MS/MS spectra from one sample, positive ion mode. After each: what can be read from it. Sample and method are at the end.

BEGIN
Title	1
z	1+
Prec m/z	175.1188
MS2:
'175.1190': 27 (C6H15N4O2+ (precursor))
'158.0920': 4 (C6H12N3O2+)
'130.0973': 5 (C5H12N3O+)
'116.0706': 14 (C5H10NO2+ (piece *CCCC(N)C(=O)O))
'70.0652': 100 (C4H8N+)
'60.0559': 37
END
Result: Arginine, C6H14N4O2, [M+H]+, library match (level 2). SMILES N=C(N)NCCCC(N)C(=O)O. RT = 1.2 min

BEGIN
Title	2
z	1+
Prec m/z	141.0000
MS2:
'105.0449': 15
'95.0491': 94
'77.0386': 19 (C6H5+)
'53.0389': 58 (C4H5+)
'53.0025': 5 (C3HO+)
'51.0233': 100 (C4H3+)
'50.0155': 57 (C4H2+•)
END
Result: The ion is C6H5O2S+. Estimated probability 1.00. RT = 1.3 min

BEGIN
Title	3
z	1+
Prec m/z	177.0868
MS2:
'177.0871': 6 (C6H13N2O4+ (precursor))
'172.9520': 15
'131.0813': 6 (C5H11N2O2+)
'102.0549': 55 (C4H8NO2+)
'70.0652': 10 (C4H8N+)
'63.9287': 7
'56.9651': 22
'56.0498': 100 (C3H6N+)
END
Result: C6H13N2O4+; most likely C6H12N2O4 as [M+H]+. No structure assigned. Estimated probability 0.99. RT = 1.3 min.
Ranked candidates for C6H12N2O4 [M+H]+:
- Ethylenediaminediacetic acid, O=C(O)CNCCNCC(=O)O: 0.49
- 2-amino-3-(carboxymethylamino)butanoic acid, CC(NCC(=O)O)C(N)C(=O)O: 0.05
- 2-amino-4-(carboxymethylamino)butanoic acid, NC(CCNCC(=O)O)C(=O)O (in silico): 0.03
- other: 0.43

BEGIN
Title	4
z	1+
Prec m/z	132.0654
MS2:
'90.0549': 100 (C3H8NO2+)
'88.0392': 5 (C3H6NO2+)
'87.0552': 5
'86.0599': 17 (C4H8NO+)
'74.0600': 10 (C3H8NO+)
'58.0654': 42 (C3H8N+)
'56.9650': 5
'56.0498': 23 (C3H6N+)
END
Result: The ion is C5H10NO3+. May be an in-source fragment. Estimated probability 1.00. RT = 1.3 min

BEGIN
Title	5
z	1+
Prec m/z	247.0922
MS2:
'247.0928': 30 (C9H15N2O6+ (precursor))
'160.0603': 100 (C6H10NO4+)
'132.0657': 52 (C5H10NO3+)
'116.0703': 7 (C5H10NO2+)
'114.0550': 24 (C5H8NO2+)
'102.0550': 50 (C4H8NO2+)
'88.0392': 19 (C3H6NO2+)
'86.0598': 42 (C4H8NO+)
'82.9790': 4
'74.0599': 44 (C3H8NO+)
'70.0651': 9 (C4H8N+)
'67.0419': 20
'60.0812': 8 (C3H10N+)
'60.0447': 30 (C2H6NO+)
'58.0654': 19 (C3H8N+)
'56.9651': 25
'56.0498': 45 (C3H6N+)
END
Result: The ion is C9H15N2O6+. Estimated probability 1.00. RT = 1.3 min.
Ranked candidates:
- O=C(O)CN(CO)CCN(CC(=O)O)CC(=O)O as [M+H-H2O]+: 0.17
- C=[N+](CCN(CC(=O)O)CC(=O)O)CC(=O)O as [M]+: 0.06
- other: 0.77

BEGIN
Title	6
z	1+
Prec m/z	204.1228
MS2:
'204.1230': 27 (C9H18NO4+ (precursor))
'145.0494': 8 (C6H9O4+ (piece *CC(CC(=O)O)OC(C)=O))
'130.0498': 8
'86.0315': 4
'85.0284': 100 (C4H5O2+ acylcarnitine marker)
'60.0810': 22 (C3H10N+ protonated trimethylamine)
'58.0653': 5 (C3H8N+ dimethyliminium)
'57.0338': 4 (C3H5O+)
'56.9651': 4
'56.0498': 10
END
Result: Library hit: Acetylcarnitine; C9H18NO4; [M]+; CC(=O)OC(CC(=O)O)C[N+](C)(C)C. RT = 1.5 min

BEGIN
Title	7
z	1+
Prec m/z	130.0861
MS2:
'130.0860': 19 (C6H12NO2+ (precursor))
'102.0550': 10 (C4H8NO2+)
'97.0076': 12
'84.0807': 100 (C5H10N+)
'84.0442': 14 (C4H6NO+)
'56.9651': 27
'56.0498': 43 (C3H6N+)
END
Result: C6H12NO2+; most likely C6H11NO2 as [M+H]+. No structure assigned. Estimated probability 0.93. RT = 1.5 min.
Ranked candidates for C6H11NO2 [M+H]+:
- Pipecolic acid, O=C(O)C1CCCCN1: 0.49
- other: 0.51

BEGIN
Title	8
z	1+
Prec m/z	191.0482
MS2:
'191.0488': 6 (C6H11N2O3S+ (precursor))
'103.0581': 12 (C5H11S+)
'102.0549': 10 (C4H8NO2+)
'88.0215': 100 (C3H6NS+)
'76.0393': 11 (C2H6NO2+)
'76.0216': 10 (C2H6NS+)
'61.0110': 8 (C2H5S+)
'58.9953': 30 (C2H3S+)
'58.0654': 12 (C3H8N+)
'57.9874': 10
'57.0531': 17
'56.0498': 30 (C3H6N+)
END
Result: C6H11N2O3S+; most likely C6H10N2O3S as [M+H]+. No structure assigned. Estimated probability 0.94. RT = 1.5 min.
Ranked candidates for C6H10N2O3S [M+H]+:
- 2-[[(4R)-1,3-thiazolidine-4-carbonyl]amino]acetic acid, O=C(O)CNC(=O)C1CSCN1 (in silico): 0.22
- other: 0.78

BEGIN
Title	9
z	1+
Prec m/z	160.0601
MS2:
'160.0601': 19 (C6H10NO4+ (precursor))
'132.0655': 65 (C5H10NO3+)
'129.0658': 27
'114.0550': 34 (C5H8NO2+)
'104.0703': 5 (C4H10NO2+)
'102.0550': 6 (C4H8NO2+)
'96.0527': 10
'95.0491': 28
'88.0392': 26 (C3H6NO2+)
'86.0600': 40 (C4H8NO+)
'84.0681': 4
'74.0601': 21 (C3H8NO+)
'72.0446': 7 (C3H6NO+)
'60.0446': 32 (C2H6NO+)
'58.0292': 6 (C2H4NO+)
'56.0498': 100 (C3H6N+)
'55.0545': 9 (C4H7+)
'54.0423': 5
'53.0390': 27 (C4H5+)
'52.0267': 5
'51.0233': 11 (C4H3+)
'51.0187': 7
'50.0155': 12 (C4H2+•)
END
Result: The ion is C6H10NO4+. Estimated probability 0.98. RT = 1.5 min

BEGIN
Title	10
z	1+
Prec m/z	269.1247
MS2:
'269.1243': 31 (C11H17N4O4+ (precursor))
'251.1139': 4 (C11H15N4O3+)
'223.1191': 6 (C10H15N4O2+)
'156.0767': 44 (C6H10N3O2+ (piece *NC(Cc1cnc[nH]1)C(=O)O))
'114.0549': 8 (C5H8NO2+ (piece *C(=O)CCNC(C)=O))
'111.0746': 5
'110.0712': 100 (C5H8N3+ histidine immonium)
'95.0602': 5 (C5H7N2+)
'93.0446': 4 (C5H5N2+)
'83.0603': 6 (C4H7N2+ (piece *Cc1cnc[nH]1))
'82.0523': 5
'81.0446': 6 (C4H5N2+ (piece *Cc1cnc[nH]1))
'72.0444': 19 (C3H6NO+)
'56.0497': 14 (C3H6N+)
'55.0181': 11 (C3H3O+)
'54.0341': 6
END
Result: C11H16N4O4, seen as [M+H]+. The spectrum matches N-Acetyl-L-carnosine, CC(=O)NCCC(=O)NC(Cc1cnc[nH]1)C(=O)O (MSI level 2). RT = 1.6 min

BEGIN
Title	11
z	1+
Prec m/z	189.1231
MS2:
'143.0813': 4 (C6H11N2O2+)
'102.0549': 60 (C4H8NO2+)
'74.0600': 5 (C3H8NO+)
'58.0654': 17 (C3H8N+)
'56.0497': 100 (C3H6N+)
END
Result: C8H17N2O3+; most likely C8H16N2O3 as [M+H]+. No structure assigned. Estimated probability 0.93. RT = 1.6 min

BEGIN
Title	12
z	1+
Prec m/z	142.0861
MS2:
'142.0861': 89 (C7H12NO2+ (precursor))
'105.0447': 20
'96.0805': 35 (C6H10N+)
'95.0491': 82 (C6H7O+)
'84.0682': 4
'77.0387': 6 (C6H5+)
'72.9370': 4
'70.0652': 27 (C4H8N+)
'68.0495': 100 (C4H6N+)
'61.0117': 4
'58.0653': 5 (C3H8N+)
'56.9651': 68
'56.0498': 72 (C3H6N+)
'55.0545': 8 (C4H7+)
'55.0181': 5 (C3H3O+)
'53.9979': 5 (C2NO+)
'53.0389': 51 (C4H5+)
'53.0025': 8 (C3HO+)
'52.0267': 4
'51.0233': 70 (C4H3+)
'50.0155': 37 (C4H2+•)
END
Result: The ion is C7H12NO2+. Estimated probability 0.99. RT = 1.7 min.
Ranked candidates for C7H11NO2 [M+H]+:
- 2-aminohept-6-ynoic acid, C#CCCCC(N)C(=O)O: 0.05
- 2-(prop-2-ynylamino)butanoic acid, C#CCNC(CC)C(=O)O: 0.05
- other: 0.90

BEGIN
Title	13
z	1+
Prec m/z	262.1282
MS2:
'262.1282': 52 (C11H20NO6+ (precursor))
'258.3006': 6
'130.0498': 52 (C5H8NO3+)
'105.1042': 5
'85.0284': 100 (C4H5O2+)
'64.8850': 5
'60.0810': 28 (C3H10N+)
'57.0337': 6 (C3H5O+)
'56.9651': 8
'56.0498': 35 (C3H6N+)
END
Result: Fragments are those of a acylcarnitine. Mass fits CAR 4:1;O2, C11H19NO6, as [M+H]+. RT = 1.7 min

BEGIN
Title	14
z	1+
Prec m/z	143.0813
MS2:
'143.0814': 13 (C6H11N2O2+ (precursor))
'120.9809': 10
'120.0236': 9
'102.9703': 13
'100.0393': 4 (C4H6NO2+)
'99.0915': 4 (C5H11N2+)
'97.0077': 24
'95.0490': 9
'88.0757': 8 (C4H10NO+)
'84.9596': 35
'84.0683': 12
'70.0651': 41 (C4H8N+)
'60.0448': 4 (C2H6NO+)
'58.0654': 11 (C3H8N+)
'56.9650': 48
'56.0498': 100 (C3H6N+)
'51.0234': 10 (C4H3+)
'50.0155': 4
END
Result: The ion is C6H11N2O2+. Estimated probability 0.96. RT = 1.8 min

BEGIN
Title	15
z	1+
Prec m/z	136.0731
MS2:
'136.0757': 29 (C8H10NO+ (precursor))
'119.0490': 24 (C8H7O+)
'107.0492': 11 (C7H7O+)
'92.0575': 7
'91.0541': 100 (C7H7+)
'65.0387': 35 (C5H5+)
'53.0025': 12 (C3HO+)
'51.0233': 4 (C4H3+)
'50.0154': 14 (C4H2+•)
END
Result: The ion is C8H10NO+. Estimated probability 0.92. RT = 1.8 min

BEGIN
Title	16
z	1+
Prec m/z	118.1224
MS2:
'118.1225': 36 (C6H16NO+ (precursor))
'101.1200': 12
'95.0491': 4
'91.0542': 8
'87.0997': 5
'86.0963': 100 (C5H12N+)
'74.0600': 4 (C3H8NO+)
'72.0808': 17 (C4H10N+)
'59.0732': 8
'58.0654': 64 (C3H8N+)
'56.0498': 5 (C3H6N+)
'55.0545': 5 (C4H7+)
'51.0233': 7
'50.0155': 5
END
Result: The ion is C6H16NO+. Estimated probability 1.00. RT = 1.8 min.
Ranked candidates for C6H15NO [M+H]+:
- N,N-diethylethanamine oxide, CC[N+]([O-])(CC)CC: 0.10
- other: 0.90

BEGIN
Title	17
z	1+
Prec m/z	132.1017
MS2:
'102.0550': 5 (C4H8NO2+)
'97.0075': 5
'87.0998': 6
'86.0963': 100 (C5H12N+)
'74.0600': 9 (C3H8NO+)
'69.0699': 17 (C5H9+)
'57.0576': 7
'56.0497': 19 (C3H6N+)
'53.0025': 5 (C3HO+)
END
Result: The ion is C6H14NO2+. Estimated probability 1.00. RT = 1.9 min

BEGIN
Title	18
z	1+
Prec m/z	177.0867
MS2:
'177.0870': 6 (C6H13N2O4+ (precursor))
'102.0550': 65 (C4H8NO2+)
'57.0702': 5 (C4H9+)
'57.0531': 5
'56.9651': 16
'56.0498': 100 (C3H6N+)
END
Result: C6H13N2O4+; most likely C6H12N2O4 as [M+H]+. No structure assigned. Estimated probability 1.00. RT = 2.1 min.
Ranked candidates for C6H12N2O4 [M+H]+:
- Ethylenediaminediacetic acid, O=C(O)CNCCNCC(=O)O: 0.49
- 2-amino-3-(carboxymethylamino)butanoic acid, CC(NCC(=O)O)C(N)C(=O)O: 0.05
- 2-amino-4-(carboxymethylamino)butanoic acid, NC(CCNCC(=O)O)C(=O)O (in silico): 0.03
- other: 0.43

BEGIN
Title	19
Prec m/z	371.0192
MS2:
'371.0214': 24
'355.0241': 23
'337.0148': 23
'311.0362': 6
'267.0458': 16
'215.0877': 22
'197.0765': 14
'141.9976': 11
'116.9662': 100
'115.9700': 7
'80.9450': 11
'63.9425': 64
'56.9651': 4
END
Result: Unknown. RT = 2.5 min

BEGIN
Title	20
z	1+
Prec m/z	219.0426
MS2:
'219.0444': 39 (C7H11N2O4S+ (precursor))
'201.0324': 15 (C7H9N2O3S+)
'174.0406': 6
'173.0377': 100 (C6H9N2O2S+)
'141.0001': 7 (C6H5O2S+)
'105.0448': 5 (C6H5N2+)
'95.0491': 40 (C6H7O+)
'85.0758': 16 (C4H9N2+)
'83.0603': 8 (C4H7N2+)
'56.9651': 15
'56.0498': 85 (C3H6N+)
'53.0389': 19 (C4H5+)
'51.0233': 39 (C4H3+)
'50.0155': 24 (C4H2+•)
END
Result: Formula only (level 4): C7H10N2O4S, [M+H]+. RT = 3.6 min

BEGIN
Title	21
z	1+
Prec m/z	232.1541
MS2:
'232.1542': 36 (C11H22NO4+ (precursor))
'117.1255': 4
'85.0284': 100 (C4H5O2+)
'60.0811': 18 (C3H10N+)
'56.9651': 34
END
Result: The ion is C11H22NO4+. Estimated probability 0.99. RT = 4.0 min

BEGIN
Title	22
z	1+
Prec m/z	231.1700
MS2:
'217.2177': 5
'87.1001': 4
'86.0963': 100 (C5H12N+)
'85.0284': 6 (C4H5O2+)
'69.0699': 18 (C5H9+)
'56.9651': 32
'56.0498': 4 (C3H6N+)
END
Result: C11H23N2O3+; most likely C11H22N2O3 as [M+H]+. No structure assigned. Class: Carboxylic acids and derivatives. Estimated probability 0.94. RT = 4.1 min

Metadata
Organism: Homo sapiens
MS platform: Q Exactive
Study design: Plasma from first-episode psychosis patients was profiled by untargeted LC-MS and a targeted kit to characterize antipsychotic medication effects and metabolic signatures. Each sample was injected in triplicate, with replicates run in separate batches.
Material: plasma
Clinical group: first episode psychosis
Study: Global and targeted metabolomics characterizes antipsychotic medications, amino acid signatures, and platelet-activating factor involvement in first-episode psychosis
